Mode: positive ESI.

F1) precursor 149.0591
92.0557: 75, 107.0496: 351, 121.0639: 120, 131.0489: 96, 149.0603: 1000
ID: C9H9O2+; most likely C9H8O2 as [M+H]+. No structure assigned. (p = 0.91). tR 147 s.
Peak formulas, by exact mass: m/z 149.0603 precursor; m/z 131.0489 C9H7O+ (H2O lost); m/z 121.0639 C8H9O+ (CO lost); m/z 107.0496 C7H7O+ (C2H2O lost)
Chance of each structure for C9H8O2 [M+H]+: 0.15 3,3a-dihydro-2H-indene-1,4-dione, O=C1CCC2C(=O)C=CC=C12; 0.07 1H-isochromen-1-ol, OC1OC=Cc2ccccc21; 0.78 other

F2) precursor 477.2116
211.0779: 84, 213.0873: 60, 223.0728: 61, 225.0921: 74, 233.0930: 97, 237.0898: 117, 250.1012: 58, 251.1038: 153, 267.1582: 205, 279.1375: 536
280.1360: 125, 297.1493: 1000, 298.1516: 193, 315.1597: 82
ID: C25H33O9+; most likely C25H32O9 as [M+H]+. No structure assigned. (p = 0.95). tR 198 s.
Peak formulas, by exact mass: m/z 315.1597 C19H23O4+; m/z 297.1493 C19H21O3+; m/z 279.1375 C19H19O2+; m/z 267.1582 C15H23O4+; m/z 251.1038 C17H15O2+; m/z 237.0898 C16H13O2+; m/z 225.0921 C15H13O2+

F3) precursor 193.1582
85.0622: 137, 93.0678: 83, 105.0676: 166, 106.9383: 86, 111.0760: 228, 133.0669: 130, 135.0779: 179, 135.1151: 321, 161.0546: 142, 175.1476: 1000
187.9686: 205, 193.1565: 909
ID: C13H21O+; most likely C13H20O as [M+H]+. No structure assigned. (p = 0.95). tR 234 s.
Peak formulas, by exact mass: m/z 193.1565 precursor; m/z 175.1476 C13H19+ (H2O lost); m/z 135.1151 C10H15+ (C3H6O lost)
Chance of each structure for C13H20O [M+H]+: 0.19 Cycloionone, CC1=CC=C2C(C)(C)CCCC2(C)O1; 0.05 C=C1CCC2(CCC3CCCCC32)O1; 0.03 1-(2-adamantyl)cyclopropan-1-ol, OC1(C2C3CC4CC(C3)CC2C4)CC1; 0.73 other

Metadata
Source: Homo sapiens
Acquired on: maXis
Preparation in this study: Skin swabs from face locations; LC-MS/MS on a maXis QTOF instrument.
Run details: treatment: Colgate facial cleanser; time: day 1, 24 hours after first use; material: facial skin swab
Project: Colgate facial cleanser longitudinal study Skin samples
